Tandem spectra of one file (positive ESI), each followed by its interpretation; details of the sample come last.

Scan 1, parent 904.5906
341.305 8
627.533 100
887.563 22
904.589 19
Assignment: phosphatidylinositol; PI 38:4; C47H83O13P; [M+NH4]+. Sum composition; the individual chains are not resolved. Retention 5.9 min.
Fragment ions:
- 904.589: C47H87NO13P+ (precursor)
- 887.563: C47H84O13P+ (NH3 lost)
- 627.533: C41H71O4+
- 341.305: C21H41O3+

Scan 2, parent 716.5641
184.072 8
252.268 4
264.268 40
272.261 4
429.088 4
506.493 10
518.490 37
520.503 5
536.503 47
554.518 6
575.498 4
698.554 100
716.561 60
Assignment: [M+H]+ of C40H77NO9. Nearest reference: HexCer 34:1;O3; the fit is partial. Only the total of carbons and double bonds is known. Retention 6.0 min.
Fragment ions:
- 716.561: C40H78NO9+ (precursor)
- 698.554: C40H76NO8+ (H2O lost)
- 536.503: C34H66NO3+ (C6H12O6 lost)
- 518.490: C34H64NO2+ (C6H14O7 lost)
- 506.493: C33H64NO2+
- 264.268: C18H34N+
- 252.268: C17H34N+

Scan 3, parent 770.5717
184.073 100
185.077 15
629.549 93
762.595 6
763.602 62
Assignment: Ion formula C43H81NO8P+; adduct and structure open. Confidence 1.00. Retention 7.3 min.
Fragment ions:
- 629.549: C41H73O4+ (C2H8NO4P lost)
- 184.073: C5H15NO4P+

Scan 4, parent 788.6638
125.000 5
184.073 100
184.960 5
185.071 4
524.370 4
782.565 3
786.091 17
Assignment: Ion C44H91N3O6P+, likely [M+NH4]+ of C44H87N2O6P; structure open. Class: Sphingolipids. Confidence 0.92. Retention 7.5 min.
Fragment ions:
- 185.071: C11H9N2O+

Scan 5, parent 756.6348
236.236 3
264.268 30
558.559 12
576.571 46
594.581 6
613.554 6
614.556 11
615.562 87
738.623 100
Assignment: Ion C44H86NO8+, likely [M+H]+ of C44H85NO8; structure open. Confidence 0.98. Retention 7.5 min.
Fragment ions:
- 738.623: C44H84NO7+ (H2O lost)
- 613.554: C41H73O3+ (C3H13NO5 lost)
- 594.581: C38H76NO3+ (C6H10O5 lost)
- 576.571: C38H74NO2+ (C6H12O6 lost)
- 558.559: C38H72NO+ (C6H14O7 lost)
- 264.268: C18H34N+

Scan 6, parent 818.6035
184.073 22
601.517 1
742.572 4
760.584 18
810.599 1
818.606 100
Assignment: Lipid: PC O-40:7 (C48H84NO7P, [M+H]+). Only the total of carbons and double bonds is known. Retention 6.7 min.
Fragment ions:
- 818.606: C48H85NO7P+ (precursor)
- 742.572: C42H81NO7P+ (C6H4 lost)
- 601.517: C39H69O4+
- 184.073: C5H15NO4P+

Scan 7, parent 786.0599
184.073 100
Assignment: Unknown. Retention 7.5 min.

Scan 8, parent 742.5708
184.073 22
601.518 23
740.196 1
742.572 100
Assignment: Lipid: PC O-34:3 (C42H80NO7P, [M+H]+). Sum composition; the individual chains are not resolved. Retention 6.7 min.
Fragment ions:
- 742.572: C42H81NO7P+ (precursor)
- 601.518: C39H69O4+ (C3H12NO3P lost)
- 184.073: C5H15NO4P+

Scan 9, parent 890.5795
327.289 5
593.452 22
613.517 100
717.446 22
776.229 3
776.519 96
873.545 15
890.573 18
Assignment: Ion formula C46H85NO13P+; adduct and structure open. Class: Glycerophospholipids. Confidence 0.94. Retention 5.6 min.
Fragment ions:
- 890.573: C46H85NO13P+ (precursor)
- 873.545: C46H82O13P+ (NH3 lost)
- 613.517: C40H69O4+
- 593.452: C32H66O7P+
- 327.289: C20H39O3+

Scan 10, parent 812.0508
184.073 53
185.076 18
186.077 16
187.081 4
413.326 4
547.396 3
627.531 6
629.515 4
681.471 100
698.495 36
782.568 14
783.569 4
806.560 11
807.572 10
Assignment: No annotation. Retention 6.2 min.

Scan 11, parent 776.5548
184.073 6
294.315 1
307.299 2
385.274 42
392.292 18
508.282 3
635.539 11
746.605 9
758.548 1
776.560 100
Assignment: Ion formula C45H79NO7P+; adduct and structure open. Class: Glycerophospholipids. Confidence 1.00. Retention 7.2 min.
Fragment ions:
- 776.560: C45H79NO7P+ (precursor)
- 635.539: C43H71O3+ (C2H8NO4P lost)
- 508.282: C27H43NO6P+
- 184.073: C5H15NO4P+

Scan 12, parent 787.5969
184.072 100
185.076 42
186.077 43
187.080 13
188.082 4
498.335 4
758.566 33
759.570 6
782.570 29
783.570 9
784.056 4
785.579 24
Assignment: Ion formula C43H84N2O8P+; adduct and structure open. Class: Glycerophospholipids. Confidence 0.96. Retention 6.3 min.
Fragment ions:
- 758.566: C42H81NO8P+ (CH3N lost)
- 186.077: C8H12NO4+
- 184.072: C5H15NO4P+

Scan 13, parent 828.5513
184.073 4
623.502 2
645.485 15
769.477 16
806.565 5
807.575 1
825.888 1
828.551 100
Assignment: Ion C46H80NNaO8P+, likely [M+Na]+ of C46H80NO8P; structure open. Class: Glycerophospholipids. Confidence 0.91. Retention 6.2 min.
Fragment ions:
- 828.551: C46H80NNaO8P+ (precursor)
- 769.477: C43H71NaO8P+ (C3H9N lost)

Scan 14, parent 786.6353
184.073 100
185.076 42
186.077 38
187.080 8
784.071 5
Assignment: Formula only (level 4): ion C45H89NO7P+; adduct uncertain. Retention 6.3 min.
Fragment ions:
- 186.077: C8H12NO4+
- 184.073: C5H15NO4P+

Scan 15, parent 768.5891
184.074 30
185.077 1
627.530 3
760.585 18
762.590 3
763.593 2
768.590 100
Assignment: Lipid: PC O-36:4 (C44H82NO7P, [M+H]+). Retention 6.7 min.
Fragment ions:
- 768.590: C44H83NO7P+ (precursor)
- 184.074: C5H15NO4P+

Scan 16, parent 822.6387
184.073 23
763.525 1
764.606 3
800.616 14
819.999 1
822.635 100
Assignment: Level 3: PC O-40:5 | C48H88NO7P | [M+H]+. Retention 7.3 min.
Fragment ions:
- 822.635: C48H89NO7P+ (precursor)
- 184.073: C5H15NO4P+

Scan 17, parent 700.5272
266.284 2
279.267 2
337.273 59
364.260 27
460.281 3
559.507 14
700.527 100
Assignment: Ion formula C39H75NO7P+; adduct and structure open. Confidence 1.00. Retention 6.8 min.
Fragment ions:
- 700.527: C39H75NO7P+ (precursor)
- 559.507: C37H67O3+ (C2H8NO4P lost)
- 460.281: C23H43NO6P+
- 364.260: C18H39NO4P+
- 337.273: C21H37O3+
- 279.267: C19H35O+

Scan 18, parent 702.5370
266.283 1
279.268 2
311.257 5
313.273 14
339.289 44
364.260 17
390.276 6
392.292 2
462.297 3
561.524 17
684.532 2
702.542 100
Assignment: Ion C39H77NO7P+, likely [M+H]+ of C39H76NO7P; structure open. Class: Glycerophospholipids. Confidence 1.00. Retention 7.2 min.
Fragment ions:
- 702.542: C39H77NO7P+ (precursor)
- 684.532: C39H75NO6P+ (H2O lost)
- 561.524: C37H69O3+ (C2H8NO4P lost)
- 462.297: C23H45NO6P+
- 392.292: C20H43NO4P+
- 390.276: C20H41NO4P+
- 364.260: C18H39NO4P+
- 339.289: C21H39O3+
- 313.273: C19H37O3+
- 311.257: C19H35O3+
- 279.268: C19H35O+

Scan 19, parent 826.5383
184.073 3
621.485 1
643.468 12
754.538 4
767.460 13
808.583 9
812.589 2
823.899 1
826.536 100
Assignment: Ion C46H78NNaO8P+, likely [M+Na]+ of C46H78NO8P; structure open. Class: Glycerophospholipids. Confidence 0.97. Retention 5.7 min.
Fragment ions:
- 826.536: C46H78NNaO8P+ (precursor)
- 767.460: C43H69NaO8P+ (C3H9N lost)

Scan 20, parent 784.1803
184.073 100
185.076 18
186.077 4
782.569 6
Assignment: No confident match or formula. Retention 6.0 min.

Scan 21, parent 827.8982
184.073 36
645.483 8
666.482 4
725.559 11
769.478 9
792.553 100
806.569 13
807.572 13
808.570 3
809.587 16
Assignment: No annotation. Retention 5.9 min.

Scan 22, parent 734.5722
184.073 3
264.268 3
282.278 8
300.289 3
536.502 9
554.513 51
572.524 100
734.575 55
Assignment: Ion C40H80NO10+, likely [M+H]+ of C40H79NO10; structure open. Class: Sphingolipids. Confidence 1.00. Retention 5.7 min.
Fragment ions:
- 734.575: C40H80NO10+ (precursor)
- 572.524: C34H70NO5+ (C6H10O5 lost)
- 554.513: C34H68NO4+ (C6H12O6 lost)
- 536.502: C34H66NO3+ (C6H14O7 lost)
- 282.278: C18H36NO+

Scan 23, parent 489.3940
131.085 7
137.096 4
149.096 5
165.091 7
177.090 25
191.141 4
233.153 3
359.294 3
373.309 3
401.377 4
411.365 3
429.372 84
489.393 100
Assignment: Ion formula C31H53O4+; adduct and structure open. Confidence 0.98. Retention 5.7 min.
Fragment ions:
- 489.393: C31H53O4+ (precursor)
- 429.372: C29H49O2+ (C2H4O2 lost)
- 401.377: C28H49O+ (C3H4O3 lost)
- 233.153: C15H21O2+
- 177.090: C11H13O2+
- 165.091: C10H13O2+
- 149.096: C10H13O+
- 137.096: C9H13O+
- 131.085: C10H11+

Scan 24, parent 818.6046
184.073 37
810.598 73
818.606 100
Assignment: [M+H]+ of PC O-40:7, C48H84NO7P (rule-based lipid annotation). Retention 7.2 min.
Fragment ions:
- 818.606: C48H85NO7P+ (precursor)
- 184.073: C5H15NO4P+

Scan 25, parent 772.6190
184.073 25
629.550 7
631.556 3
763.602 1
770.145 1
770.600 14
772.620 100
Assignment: [M+H]+ of PC O-36:2, C44H86NO7P (rule-based lipid annotation). Retention 7.3 min.
Fragment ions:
- 772.620: C44H87NO7P+ (precursor)
- 629.550: C41H73O4+ (C3H14NO3P lost)
- 184.073: C5H15NO4P+

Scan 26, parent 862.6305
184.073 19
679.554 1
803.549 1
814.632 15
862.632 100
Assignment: Level 3: PC 42:6 | C50H88NO8P | [M+H]+. Retention 7.5 min.
Fragment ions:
- 862.632: C50H89NO8P+ (precursor)
- 184.073: C5H15NO4P+

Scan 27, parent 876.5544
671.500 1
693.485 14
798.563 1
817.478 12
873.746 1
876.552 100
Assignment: Ion C50H80NNaO8P+, likely [M+Na]+ of C50H80NO8P; structure open. Class: Glycerophospholipids. Confidence 0.91. Retention 5.7 min.
Fragment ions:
- 876.552: C50H80NNaO8P+ (precursor)
- 817.478: C47H71NaO8P+ (C3H9N lost)

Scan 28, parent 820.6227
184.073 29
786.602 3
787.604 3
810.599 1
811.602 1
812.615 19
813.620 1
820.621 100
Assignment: Lipid: PC O-40:6 (C48H86NO7P, [M+H]+). Retention 7.1 min.
Fragment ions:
- 820.621: C48H87NO7P+ (precursor)
- 184.073: C5H15NO4P+

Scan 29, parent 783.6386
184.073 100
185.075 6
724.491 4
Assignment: Fragments are those of a sphingomyelin. Mass fits SM 40:3;O2, C45H87N2O6P, as [M+H]+. Retention 6.8 min.
Fragment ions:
- 184.073: C5H15NO4P+

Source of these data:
Species: Mus musculus
Study design: Mouse dams were fed control, Mediterranean or Western high-fat diets, with or without bisphenol A, before and during pregnancy and lactation. Offspring were weaned onto control diet and their plasma was profiled by untargeted LC-MS at 10 months. The study asks whether prenatal diet affects metabolic programming.
Material: plasma
Treatment: maternal Western diet plus BPA
Time: 10 months
Dataset: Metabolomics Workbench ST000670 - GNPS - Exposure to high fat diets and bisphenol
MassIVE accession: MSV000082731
